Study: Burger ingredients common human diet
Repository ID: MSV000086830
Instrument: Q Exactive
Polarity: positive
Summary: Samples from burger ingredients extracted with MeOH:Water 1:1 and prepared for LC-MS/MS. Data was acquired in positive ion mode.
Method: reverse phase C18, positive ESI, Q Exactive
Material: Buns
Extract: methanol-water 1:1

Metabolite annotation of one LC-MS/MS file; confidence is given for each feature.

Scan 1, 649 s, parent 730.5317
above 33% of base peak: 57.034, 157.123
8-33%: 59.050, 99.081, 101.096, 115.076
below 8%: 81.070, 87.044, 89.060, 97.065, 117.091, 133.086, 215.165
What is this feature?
C36H76NO13+; most likely C36H72O13 as [M+NH4]+. No structure assigned. Confidence 0.91.
Chance of each structure for C36H72O13 [M+NH4]+: CC(O)COC(C)COC(C)COC(C)COC(C)COC(C)COC(C)COC(C)COC(C)COC(C)COC(C)COCC1CO1 (in silico) 5%; CC(CO)OCC(C)OCC(C)OCC(C)OCC(C)OCC(C)OCC(C)OCC(C)OCC(C)OCC(C)OCC(C)OCC1CO1 (in silico) 4%; C=CCOCC(C)OCC(C)OCC(C)OCC(C)OCC(C)OCC(C)OCC(C)OCC(C)OCC(C)OCCOCCOCCO (in silico) 3%; something else 88%
Annotated peaks: 57.034: C3H5O+; 59.050: C3H7O+; 81.070: C6H9+; 89.060: C4H9O2+; 97.065: C6H9O+; 99.081: C6H11O+; 101.096: C6H13O+; 115.076: C6H11O2+; 117.091: C6H13O2+; 133.086: C6H13O3+; 157.123: C9H17O2+; 215.165: C12H23O3+

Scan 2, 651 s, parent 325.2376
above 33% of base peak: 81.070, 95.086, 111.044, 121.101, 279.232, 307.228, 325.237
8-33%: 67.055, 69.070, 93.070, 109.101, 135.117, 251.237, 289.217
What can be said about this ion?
The ion is C19H33O4+. Confidence 1.00.
Annotated peaks: 67.055: C5H7+; 69.070: C5H9+; 81.070: C6H9+; 93.070: C7H9+; 95.086: C7H11+; 109.101: C8H13+; 111.044: C6H7O2+; 121.101: C9H13+; 135.117: C10H15+; 251.237: C17H31O+; 279.232: C18H31O2+; 289.217: C19H29O2+; 307.228: C19H31O3+; 325.237: precursor

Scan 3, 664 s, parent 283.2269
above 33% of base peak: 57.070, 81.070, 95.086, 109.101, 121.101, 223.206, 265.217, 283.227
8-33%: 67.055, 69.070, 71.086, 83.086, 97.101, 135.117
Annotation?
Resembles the [M+H]+ spectrum of FA 16:1 (m/z 255.2319); the precursor differs by +CO. So [M+H]+ of C17H30O3. The link is tentative.
Annotated peaks: 57.070: C4H9+; 67.055: C5H7+; 69.070: C5H9+; 71.086: C5H11+; 81.070: C6H9+; 83.086: C6H11+; 95.086: C7H11+; 97.101: C7H13+; 109.101: C8H13+; 121.101: C9H13+; 135.117: C10H15+; 265.217: C17H29O2+; 283.227: precursor

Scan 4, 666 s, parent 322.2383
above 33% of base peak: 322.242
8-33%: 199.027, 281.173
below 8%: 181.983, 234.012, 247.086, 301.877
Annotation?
No confident match or formula.

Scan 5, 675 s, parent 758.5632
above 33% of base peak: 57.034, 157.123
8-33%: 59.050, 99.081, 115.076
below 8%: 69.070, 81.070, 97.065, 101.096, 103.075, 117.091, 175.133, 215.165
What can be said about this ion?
The ion is C38H80NO13+. Confidence 0.91.
Chance of each structure for C38H76O13 [M+NH4]+: C=CCOC(C)COC(C)COC(C)COC(C)COC(C)COC(C)COC(C)COC(C)COC(C)COC(C)COC(C)COCCO (in silico) 14%; C=COCC(C)OCC(C)OCC(C)OCC(C)OCC(C)OCC(C)OCC(C)OCC(C)OCC(C)OCC(C)OCC(C)OCC(C)O (in silico) 6%; CCC(C)C(=O)OC(C)COC(C)COC(C)COC(C)COC(C)COC(C)COC(C)COC(C)COC(C)COC(C)COC(C)CO 4%; something else 76%
Annotated peaks: 57.034: C3H5O+; 59.050: C3H7O+; 81.070: C6H9+; 99.081: C6H11O+; 101.096: C6H13O+; 115.076: C6H11O2+; 117.091: C6H13O2+; 157.123: C9H17O2+; 215.165: C12H23O3+

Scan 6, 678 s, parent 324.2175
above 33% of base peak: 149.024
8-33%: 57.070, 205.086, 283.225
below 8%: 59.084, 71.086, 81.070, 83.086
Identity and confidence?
C18H30NO4+; most likely C18H26O4 as [M+NH4]+. No structure assigned. Confidence 0.94.
Annotated peaks: 57.070: C4H9+; 71.086: C5H11+; 81.070: C6H9+; 149.024: C8H5O3+

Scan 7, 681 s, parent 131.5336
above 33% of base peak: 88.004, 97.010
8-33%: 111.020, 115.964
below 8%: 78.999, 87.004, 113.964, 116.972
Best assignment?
Unknown.

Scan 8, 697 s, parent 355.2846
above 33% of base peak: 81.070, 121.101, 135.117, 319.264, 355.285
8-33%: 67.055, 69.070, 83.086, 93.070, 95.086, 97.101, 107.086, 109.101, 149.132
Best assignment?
Level 3: related to the [M+H]+ ion of Acaranoic acid, CCCCCCCCCCC1CC(C(=O)O)C(C)C(=O)O1, with +C4H8 (+56.0626 Da). Ion C21H39O4+, neutral C21H38O4. Probably C4H8 more (longer chain); the site is not known. The link is tentative.
Annotated peaks: 67.055: C5H7+; 69.070: C5H9+; 81.070: C6H9+; 83.086: C6H11+; 93.070: C7H9+; 95.086: C7H11+; 97.101: C7H13+; 107.086: C8H11+; 109.101: C8H13+; 121.101: C9H13+; 135.117: C10H15+; 149.132: C11H17+; 319.264: C21H35O2+; 355.285: precursor

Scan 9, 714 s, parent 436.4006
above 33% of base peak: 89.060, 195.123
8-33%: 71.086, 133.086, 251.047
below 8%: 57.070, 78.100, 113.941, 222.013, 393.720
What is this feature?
C24H54NO5+; most likely C24H50O5 as [M+NH4]+. No structure assigned. Likely class: Organooxygen compounds. Confidence 0.93.
Chance of each structure for C24H50O5 [M+NH4]+: 2-[2-[2-(2-hexadecoxyethoxy)ethoxy]ethoxy]ethanol, CCCCCCCCCCCCCCCCOCCOCCOCCOCCO 51%; something else 49%
Annotated peaks: 71.086: C5H11+; 195.123: C8H19O5+
